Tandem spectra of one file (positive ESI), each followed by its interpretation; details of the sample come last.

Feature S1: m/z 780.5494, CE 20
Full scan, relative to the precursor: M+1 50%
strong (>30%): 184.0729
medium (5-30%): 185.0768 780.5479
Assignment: C44H79NO8P+; most likely C44H78NO8P as [M+H]+. No structure assigned. Confidence 1.00. RT = 233 s.
Fragment ions: 184.0729 C5H15NO4P+ | 780.5479 precursor

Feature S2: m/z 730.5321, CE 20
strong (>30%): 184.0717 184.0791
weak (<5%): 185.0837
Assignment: phosphatidylcholine; PC 32:2; C40H76NO8P; [M+H]+. RT = 235 s.
Fragment ions: 184.0717 C5H15NO4P+

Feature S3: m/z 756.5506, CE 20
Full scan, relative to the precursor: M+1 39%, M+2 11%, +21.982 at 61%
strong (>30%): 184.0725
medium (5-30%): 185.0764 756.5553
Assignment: C42H79NO8P+; most likely C42H78NO8P as [M+H]+. No structure assigned. Class: Glycerophospholipids. Confidence 0.98. RT = 233 s.
Fragment ions: 184.0725 C5H15NO4P+ | 756.5553 precursor

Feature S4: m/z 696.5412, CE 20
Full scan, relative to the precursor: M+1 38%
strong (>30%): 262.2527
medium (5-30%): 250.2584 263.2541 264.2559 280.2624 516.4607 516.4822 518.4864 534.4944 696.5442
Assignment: Composition C40H74NO8+; not identified further. Class: Sphingolipids. Confidence 1.00. RT = 228 s.
Fragment ions: 262.2527 C18H32N+ | 280.2624 C18H34NO+ | 516.4822 C34H62NO2+ | 534.4944 C34H64NO3+ | 696.5442 precursor

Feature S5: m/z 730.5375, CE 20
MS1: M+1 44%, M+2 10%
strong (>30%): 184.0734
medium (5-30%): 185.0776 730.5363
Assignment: Composition C40H77NO8P+; not identified further. Confidence 1.00. RT = 230 s.
Fragment ions: 184.0734 C5H15NO4P+ | 730.5363 precursor

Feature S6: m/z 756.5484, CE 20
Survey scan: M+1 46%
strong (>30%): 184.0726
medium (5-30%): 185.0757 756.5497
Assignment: C42H79NO8P+; most likely C42H78NO8P as [M+H]+. No structure assigned. Class: Glycerophospholipids. Confidence 0.98. RT = 239 s.
Fragment ions: 184.0726 C5H15NO4P+ | 756.5497 precursor

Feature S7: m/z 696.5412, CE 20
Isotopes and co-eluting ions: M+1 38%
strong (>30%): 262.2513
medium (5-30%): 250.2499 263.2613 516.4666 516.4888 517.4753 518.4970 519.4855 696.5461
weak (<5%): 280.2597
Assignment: Level 3: C40H73NO8 | [M+H]+ | HexCer 18:2;O2/16:1 or isomer. Belongs to hexosylceramide. RT = 229 s.
Fragment ions: 262.2513 C18H32N+ | 518.4970 C34H64NO2+ | 696.5461 precursor

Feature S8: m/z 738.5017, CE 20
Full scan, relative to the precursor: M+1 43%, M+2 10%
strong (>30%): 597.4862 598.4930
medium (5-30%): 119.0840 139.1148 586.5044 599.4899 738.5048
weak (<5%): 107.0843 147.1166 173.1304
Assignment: [M+H]+ of PE 36:5, C41H72NO8P (rule-based lipid annotation). Sum composition; the individual chains are not resolved. RT = 233 s.
Fragment ions: 119.0840 C9H11+ | 147.1166 C11H15+ | 598.4930 C35H69NO4P+ | 738.5048 precursor

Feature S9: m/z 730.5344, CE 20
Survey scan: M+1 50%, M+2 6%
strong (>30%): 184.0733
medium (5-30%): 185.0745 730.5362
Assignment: Lipid: PC 32:2 (C40H76NO8P, [M+H]+). RT = 234 s.
Fragment ions: 184.0733 C5H15NO4P+ | 730.5362 precursor

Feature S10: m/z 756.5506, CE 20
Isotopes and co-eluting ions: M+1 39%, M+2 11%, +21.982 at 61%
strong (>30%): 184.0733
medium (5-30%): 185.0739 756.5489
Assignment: C42H79NO8P+; most likely C42H78NO8P as [M+H]+. No structure assigned. Class: Glycerophospholipids. Confidence 0.98. RT = 234 s.
Fragment ions: 184.0733 C5H15NO4P+ | 756.5489 precursor

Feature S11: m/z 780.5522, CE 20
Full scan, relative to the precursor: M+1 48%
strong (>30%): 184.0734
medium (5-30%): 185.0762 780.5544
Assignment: C44H79NO8P+; most likely C44H78NO8P as [M+H]+. No structure assigned. Class: Glycerophospholipids. Confidence 0.99. RT = 230 s.
Fragment ions: 184.0734 C5H15NO4P+ | 780.5544 precursor

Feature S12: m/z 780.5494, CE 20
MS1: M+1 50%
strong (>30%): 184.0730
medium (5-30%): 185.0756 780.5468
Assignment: C44H79NO8P+; most likely C44H78NO8P as [M+H]+. No structure assigned. Class: Glycerophospholipids. Confidence 0.99. RT = 234 s.
Fragment ions: 184.0730 C5H15NO4P+ | 780.5468 precursor

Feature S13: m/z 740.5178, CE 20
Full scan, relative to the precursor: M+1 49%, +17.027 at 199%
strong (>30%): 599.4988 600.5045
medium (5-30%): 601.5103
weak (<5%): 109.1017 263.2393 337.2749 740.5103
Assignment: phosphatidylethanolamine; PE 36:4; C41H74NO8P; [M+H]+. RT = 241 s

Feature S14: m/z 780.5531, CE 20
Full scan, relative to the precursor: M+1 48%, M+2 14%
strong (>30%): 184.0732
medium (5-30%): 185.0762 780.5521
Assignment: C44H79NO8P+; most likely C44H78NO8P as [M+H]+. No structure assigned. Class: Glycerophospholipids. Confidence 0.99. RT = 228 s.
Fragment ions: 184.0732 C5H15NO4P+ | 780.5521 precursor

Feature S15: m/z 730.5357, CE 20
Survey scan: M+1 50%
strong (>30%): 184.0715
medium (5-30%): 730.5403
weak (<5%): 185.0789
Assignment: C40H77NO8P+; most likely C40H76NO8P as [M+H]+. No structure assigned. Confidence 0.94. RT = 233 s.
Fragment ions: 184.0715 C5H15NO4P+ | 185.0789 C9H13O4+ | 730.5403 precursor

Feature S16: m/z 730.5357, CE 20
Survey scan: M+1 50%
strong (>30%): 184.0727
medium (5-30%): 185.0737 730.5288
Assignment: C40H77NO8P+; most likely C40H76NO8P as [M+H]+. No structure assigned. Class: Glycerophospholipids. Confidence 0.94. RT = 232 s.
Fragment ions: 184.0727 C5H15NO4P+

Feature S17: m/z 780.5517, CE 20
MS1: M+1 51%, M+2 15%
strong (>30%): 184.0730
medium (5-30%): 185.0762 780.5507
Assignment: C44H79NO8P+; most likely C44H78NO8P as [M+H]+. No structure assigned. Class: Glycerophospholipids. Confidence 0.99. RT = 226 s.
Fragment ions: 184.0730 C5H15NO4P+ | 780.5507 precursor

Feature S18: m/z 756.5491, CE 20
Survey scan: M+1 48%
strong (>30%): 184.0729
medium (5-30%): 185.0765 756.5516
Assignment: C42H79NO8P+; most likely C42H78NO8P as [M+H]+. No structure assigned. Class: Glycerophospholipids. Confidence 0.98. RT = 236 s.
Fragment ions: 184.0729 C5H15NO4P+ | 756.5516 precursor

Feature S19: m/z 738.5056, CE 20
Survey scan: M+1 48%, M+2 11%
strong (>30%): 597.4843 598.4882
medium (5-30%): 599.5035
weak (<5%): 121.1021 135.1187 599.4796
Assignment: Fragments are those of a phosphatidylethanolamine. Mass fits PE 36:5, C41H72NO8P, as [M+H]+. RT = 232 s.
Fragment ions: 121.1021 C9H13+ | 135.1187 C10H15+ | 599.4796 C35H68O5P+ | 599.5035 C39H67O4+

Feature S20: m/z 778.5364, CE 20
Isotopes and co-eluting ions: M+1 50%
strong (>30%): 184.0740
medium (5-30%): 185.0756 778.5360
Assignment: C44H77NO8P+; most likely C44H76NO8P as [M+H]+. No structure assigned. Class: Glycerophospholipids. Confidence 0.96. RT = 224 s

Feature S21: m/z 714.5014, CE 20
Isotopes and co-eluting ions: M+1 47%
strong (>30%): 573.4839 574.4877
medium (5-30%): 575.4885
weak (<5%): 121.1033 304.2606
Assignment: Level 3: PE 34:3 | C39H72NO8P | [M+H]+. RT = 241 s.
Fragment ions: 573.4839 C37H65O4+

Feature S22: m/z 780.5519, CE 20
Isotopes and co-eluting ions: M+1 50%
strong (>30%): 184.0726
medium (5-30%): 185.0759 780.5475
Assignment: C44H79NO8P+; most likely C44H78NO8P as [M+H]+. No structure assigned. Confidence 1.00. RT = 232 s.
Fragment ions: 184.0726 C5H15NO4P+ | 780.5475 precursor

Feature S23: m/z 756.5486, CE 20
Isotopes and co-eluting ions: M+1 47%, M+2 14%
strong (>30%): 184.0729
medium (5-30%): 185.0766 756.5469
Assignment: C42H79NO8P+; most likely C42H78NO8P as [M+H]+. No structure assigned. Class: Glycerophospholipids. Confidence 0.98. RT = 237 s.
Fragment ions: 184.0729 C5H15NO4P+ | 756.5469 precursor

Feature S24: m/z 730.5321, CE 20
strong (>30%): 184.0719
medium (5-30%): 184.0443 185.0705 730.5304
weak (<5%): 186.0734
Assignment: [M+H]+ of PC 32:2, C40H76NO8P (rule-based lipid annotation). RT = 235 s.
Fragment ions: 184.0719 C5H15NO4P+ | 730.5304 precursor

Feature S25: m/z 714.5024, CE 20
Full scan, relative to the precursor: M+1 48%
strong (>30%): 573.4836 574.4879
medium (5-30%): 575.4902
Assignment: [M+H]+ of PE 34:3, C39H72NO8P (rule-based lipid annotation). RT = 238 s

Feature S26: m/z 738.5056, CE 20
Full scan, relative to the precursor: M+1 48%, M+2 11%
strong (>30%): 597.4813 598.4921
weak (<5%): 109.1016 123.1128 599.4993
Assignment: Level 3: PE 36:5 | C41H72NO8P | [M+H]+. RT = 232 s.
Fragment ions: 598.4921 C35H69NO4P+

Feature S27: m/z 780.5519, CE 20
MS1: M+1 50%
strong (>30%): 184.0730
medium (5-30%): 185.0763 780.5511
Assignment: C44H79NO8P+; most likely C44H78NO8P as [M+H]+. No structure assigned. Class: Glycerophospholipids. Confidence 0.96. RT = 231 s.
Fragment ions: 184.0730 C5H15NO4P+ | 780.5511 precursor

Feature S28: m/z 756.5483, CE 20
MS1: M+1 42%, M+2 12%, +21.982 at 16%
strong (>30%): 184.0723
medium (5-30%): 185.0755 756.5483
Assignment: C42H79NO8P+; most likely C42H78NO8P as [M+H]+. No structure assigned. Class: Glycerophospholipids. Confidence 0.98. RT = 235 s.
Fragment ions: 184.0723 C5H15NO4P+ | 756.5483 precursor

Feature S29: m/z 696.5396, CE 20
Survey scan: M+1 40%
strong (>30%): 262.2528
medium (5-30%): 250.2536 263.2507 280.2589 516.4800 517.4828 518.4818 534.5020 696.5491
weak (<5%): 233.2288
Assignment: Composition C40H74NO8+; not identified further. Class: Sphingolipids. Confidence 1.00. RT = 227 s.
Fragment ions: 233.2288 C17H29+ | 250.2536 C17H32N+ | 262.2528 C18H32N+ | 516.4800 C34H62NO2+ | 518.4818 C30H64NO5+ | 534.5020 C38H64N+ | 696.5491 precursor

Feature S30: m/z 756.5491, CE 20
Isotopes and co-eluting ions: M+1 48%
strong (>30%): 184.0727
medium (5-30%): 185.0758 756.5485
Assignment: C42H79NO8P+; most likely C42H78NO8P as [M+H]+. No structure assigned. Class: Glycerophospholipids. Confidence 0.98. RT = 236 s.
Fragment ions: 184.0727 C5H15NO4P+ | 756.5485 precursor

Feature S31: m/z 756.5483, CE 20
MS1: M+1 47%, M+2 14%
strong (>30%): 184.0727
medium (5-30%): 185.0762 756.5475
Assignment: C42H79NO8P+; most likely C42H78NO8P as [M+H]+. No structure assigned. Confidence 0.98. RT = 240 s.
Fragment ions: 184.0727 C5H15NO4P+ | 756.5475 precursor

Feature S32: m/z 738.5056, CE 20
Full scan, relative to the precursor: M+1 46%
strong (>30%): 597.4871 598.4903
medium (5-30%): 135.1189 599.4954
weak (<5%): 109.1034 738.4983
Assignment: Lipid: PE 36:5 (C41H72NO8P, [M+H]+). RT = 230 s.
Fragment ions: 597.4871 C39H65O4+ | 738.4983 precursor

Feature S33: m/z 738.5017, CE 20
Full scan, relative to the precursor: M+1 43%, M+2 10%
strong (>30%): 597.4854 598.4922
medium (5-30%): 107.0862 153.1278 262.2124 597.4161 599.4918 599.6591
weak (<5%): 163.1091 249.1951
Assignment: Lipid: PE 36:5 (C41H72NO8P, [M+H]+). RT = 234 s.
Fragment ions: 107.0862 C8H11+ | 153.1278 C10H17O+ | 598.4922 C35H69NO4P+

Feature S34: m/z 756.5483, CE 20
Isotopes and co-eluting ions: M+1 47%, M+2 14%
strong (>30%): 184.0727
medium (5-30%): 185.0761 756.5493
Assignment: C42H79NO8P+; most likely C42H78NO8P as [M+H]+. No structure assigned. Class: Glycerophospholipids. Confidence 0.98. RT = 241 s.
Fragment ions: 184.0727 C5H15NO4P+ | 756.5493 precursor

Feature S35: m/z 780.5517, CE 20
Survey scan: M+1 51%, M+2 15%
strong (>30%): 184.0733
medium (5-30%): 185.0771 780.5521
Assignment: C44H79NO8P+; most likely C44H78NO8P as [M+H]+. No structure assigned. Class: Glycerophospholipids. Confidence 1.00. RT = 225 s.
Fragment ions: 184.0733 C5H15NO4P+ | 780.5521 precursor

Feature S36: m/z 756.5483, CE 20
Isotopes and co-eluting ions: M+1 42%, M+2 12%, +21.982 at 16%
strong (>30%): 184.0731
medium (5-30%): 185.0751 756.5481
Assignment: C42H79NO8P+; most likely C42H78NO8P as [M+H]+. No structure assigned. Class: Glycerophospholipids. Confidence 0.98. RT = 235 s.
Fragment ions: 184.0731 C5H15NO4P+ | 756.5481 precursor

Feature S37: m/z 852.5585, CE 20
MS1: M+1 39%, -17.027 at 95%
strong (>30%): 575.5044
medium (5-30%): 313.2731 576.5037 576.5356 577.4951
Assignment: Lipid: PI 34:2 (C43H79O13P, [M+NH4]+). RT = 226 s.
Fragment ions: 313.2731 C19H37O3+ | 575.5044 C37H67O4+ | 576.5356 C37H70NO3+

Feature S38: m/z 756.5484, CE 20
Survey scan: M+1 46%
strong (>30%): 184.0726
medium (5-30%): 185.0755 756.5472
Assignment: C42H79NO8P+; most likely C42H78NO8P as [M+H]+. No structure assigned. Class: Glycerophospholipids. Confidence 0.98. RT = 238 s.
Fragment ions: 184.0726 C5H15NO4P+ | 756.5472 precursor

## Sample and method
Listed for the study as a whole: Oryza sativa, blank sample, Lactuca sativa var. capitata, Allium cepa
Mass spectrometer: Waters Xevo G2 Q-Tof
Sample: tissue: fruit; organism: Fragaria x ananassa
Study: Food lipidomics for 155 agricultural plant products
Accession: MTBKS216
